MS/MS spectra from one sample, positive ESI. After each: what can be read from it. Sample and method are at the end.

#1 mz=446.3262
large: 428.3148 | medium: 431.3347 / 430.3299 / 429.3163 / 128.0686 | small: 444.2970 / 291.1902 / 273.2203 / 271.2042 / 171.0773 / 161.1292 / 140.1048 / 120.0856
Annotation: Composition C27H44NO4+; not identified further. Class: Steroids and steroid derivatives. Elutes at 259 s.
Assigned peaks: 128.0686: C6H10NO2+; 161.1292: C12H17+; 271.2042: C19H27O+; 273.2203: C19H29O+; 428.3148: C27H42NO3+ (H2O lost)

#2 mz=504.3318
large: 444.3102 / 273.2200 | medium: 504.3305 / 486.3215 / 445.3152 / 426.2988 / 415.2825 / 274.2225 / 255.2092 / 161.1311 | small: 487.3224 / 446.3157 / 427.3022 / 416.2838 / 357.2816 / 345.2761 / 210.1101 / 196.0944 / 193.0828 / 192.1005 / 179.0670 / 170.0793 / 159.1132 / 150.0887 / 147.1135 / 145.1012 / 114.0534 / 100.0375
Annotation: Likely formula C29H45NO6 ([M+H]+, ion C29H46NO6+). Class: Steroids and steroid derivatives. Elutes at 287 s.
Assigned peaks: 100.0375: C4H6NO2+; 114.0534: C5H8NO2+; 147.1135: C11H15+; 161.1311: C12H17+; 170.0793: C8H12NO3+; 179.0670: C10H11O3+; 192.1005: C11H14NO2+; 193.0828: C11H13O3+; 196.0944: C10H14NO3+; 210.1101: C11H16NO3+; 255.2092: C19H27+; 273.2200: C19H29O+; 345.2761: C23H37O2+; 426.2988: C27H40NO3+ (C2H6O3 lost); 444.3102: C27H42NO4+ (C2H4O2 lost); 504.3305: C29H46NO6+ precursor
Possible structures for C29H45NO6 [M+H]+ (probability): CC(=O)OC1CC(C(=O)O)CNC12OC1CC3C4CCC5CC(O)CCC5(C)C4CCC3(C)C1C2C (in silico) (0.11); other (0.89)

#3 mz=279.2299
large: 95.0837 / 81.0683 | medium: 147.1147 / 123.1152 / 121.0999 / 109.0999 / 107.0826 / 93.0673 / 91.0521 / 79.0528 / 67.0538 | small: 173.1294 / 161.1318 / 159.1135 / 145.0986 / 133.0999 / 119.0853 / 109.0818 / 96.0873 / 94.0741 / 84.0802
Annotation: Composition C18H31O2+; not identified further. Class: Fatty Acyls. Elutes at 452 s.
Assigned peaks: 67.0538: C5H7+; 79.0528: C6H7+; 81.0683: C6H9+; 91.0521: C7H7+; 93.0673: C7H9+; 95.0837: C7H11+; 107.0826: C8H11+; 109.0999: C8H13+; 119.0853: C9H11+; 121.0999: C9H13+; 123.1152: C9H15+; 133.0999: C10H13+; 145.0986: C11H13+; 147.1147: C11H15+; 161.1318: C12H17+

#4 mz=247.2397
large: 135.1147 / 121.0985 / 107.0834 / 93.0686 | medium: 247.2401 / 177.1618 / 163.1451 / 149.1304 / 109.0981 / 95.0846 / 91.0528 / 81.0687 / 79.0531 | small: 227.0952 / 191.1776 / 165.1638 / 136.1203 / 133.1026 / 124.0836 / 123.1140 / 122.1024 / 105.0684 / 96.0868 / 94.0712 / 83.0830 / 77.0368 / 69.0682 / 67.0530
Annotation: Composition C18H31+; not identified further. Elutes at 420 s.
Assigned peaks: 67.0530: C5H7+; 69.0682: C5H9+; 77.0368: C6H5+; 79.0531: C6H7+; 81.0687: C6H9+; 83.0830: C6H11+; 91.0528: C7H7+; 93.0686: C7H9+; 95.0846: C7H11+; 105.0684: C8H9+; 107.0834: C8H11+; 121.0985: C9H13+; 123.1140: C9H15+; 135.1147: C10H15+; 149.1304: C11H17+ (C7H14 lost); 163.1451: C12H19+ (C6H12 lost); 177.1618: C13H21+ (C5H10 lost); 191.1776: C14H23+ (C4H8 lost); 247.2401: C18H31+ precursor

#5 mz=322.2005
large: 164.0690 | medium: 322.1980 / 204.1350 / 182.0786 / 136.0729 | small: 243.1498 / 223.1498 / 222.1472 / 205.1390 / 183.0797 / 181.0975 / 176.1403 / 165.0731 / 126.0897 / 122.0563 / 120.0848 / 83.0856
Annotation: Composition C18H28NO4+; not identified further. Elutes at 185 s.
Assigned peaks: 126.0897: C7H12NO+; 136.0729: C8H10NO+; 164.0690: C9H10NO2+; 176.1403: C12H18N+; 182.0786: C9H12NO3+; 204.1350: C13H18NO+; 222.1472: C13H20NO2+; 322.1980: C18H28NO4+ precursor

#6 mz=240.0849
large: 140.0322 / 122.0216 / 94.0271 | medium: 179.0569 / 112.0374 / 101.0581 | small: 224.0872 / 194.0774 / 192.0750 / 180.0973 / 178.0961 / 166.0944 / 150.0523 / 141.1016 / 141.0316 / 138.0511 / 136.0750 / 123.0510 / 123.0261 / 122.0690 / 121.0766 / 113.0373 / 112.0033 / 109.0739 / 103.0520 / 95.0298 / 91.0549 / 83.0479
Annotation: Likely formula C11H13NO5 ([M+H]+, ion C11H14NO5+). Class: Pyridines and derivatives. Elutes at 21 s.
Assigned peaks: 83.0479: C5H7O+; 94.0271: C5H4NO+; 101.0581: C5H9O2+; 112.0374: C5H6NO2+; 122.0216: C6H4NO2+; 140.0322: C6H6NO3+; 194.0774: C10H12NO3+ (CH2O2 lost)

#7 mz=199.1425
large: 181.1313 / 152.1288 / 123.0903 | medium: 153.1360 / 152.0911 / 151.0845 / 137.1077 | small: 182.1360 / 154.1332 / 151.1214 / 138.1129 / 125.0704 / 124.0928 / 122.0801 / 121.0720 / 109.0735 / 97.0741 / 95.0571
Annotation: Composition C10H19N2O2+; not identified further. Class: Azoles. Elutes at 24 s.
Assigned peaks: 109.0735: C6H9N2+ (C4H10O2 lost); 123.0903: C7H11N2+ (C3H8O2 lost); 125.0704: C6H9N2O+ (C4H10O lost); 151.0845: C8H11N2O+ (C2H8O lost); 151.1214: C9H15N2+ (CH4O2 lost); 153.1360: C9H17N2+ (CH2O2 lost); 181.1313: C10H17N2O+ (H2O lost)

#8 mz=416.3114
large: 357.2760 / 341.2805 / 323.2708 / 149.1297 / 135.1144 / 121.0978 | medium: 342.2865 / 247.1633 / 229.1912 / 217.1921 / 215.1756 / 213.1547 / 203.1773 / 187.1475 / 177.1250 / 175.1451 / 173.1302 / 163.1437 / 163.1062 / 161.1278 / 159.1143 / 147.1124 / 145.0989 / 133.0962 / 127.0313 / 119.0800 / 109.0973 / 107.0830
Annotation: Composition C26H42NO3+; not identified further. Elutes at 352 s.
Assigned peaks: 107.0830: C8H11+; 135.1144: C10H15+; 145.0989: C11H13+; 149.1297: C11H17+; 159.1143: C12H15+; 173.1302: C13H17+; 175.1451: C13H19+; 177.1250: C12H17O+; 187.1475: C14H19+; 203.1773: C15H23+; 215.1756: C16H23+; 217.1921: C16H25+; 229.1912: C17H25+; 323.2708: C24H35+ (C2H7NO3 lost); 341.2805: C24H37O+ (C2H5NO2 lost); 357.2760: C24H37O2+ (C2H5NO lost)

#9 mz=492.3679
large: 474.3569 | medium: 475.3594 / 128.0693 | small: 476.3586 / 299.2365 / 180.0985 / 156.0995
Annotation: Likely formula C29H49NO5 ([M+H]+, ion C29H50NO5+). Class: Steroids and steroid derivatives. Elutes at 238 s.
Assigned peaks: 128.0693: C6H10NO2+; 474.3569: C29H48NO4+ (H2O lost)

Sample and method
Organism: Homo sapiens
Instrument: maXis
Study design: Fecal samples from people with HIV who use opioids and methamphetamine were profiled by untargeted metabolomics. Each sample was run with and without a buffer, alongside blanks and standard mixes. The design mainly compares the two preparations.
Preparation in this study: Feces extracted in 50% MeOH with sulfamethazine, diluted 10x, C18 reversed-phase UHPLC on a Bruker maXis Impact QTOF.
This injection: material: feces; method: C18 RP-UHPLC, Bruker maXis Impact; extract: 50% methanol; treatment: no buffer; clinical group: HIV infection with opioid and methamphetamine addiction
Study: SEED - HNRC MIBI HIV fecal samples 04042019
Keywords: CMI, SEED, HIV, fecal, Human
Accession: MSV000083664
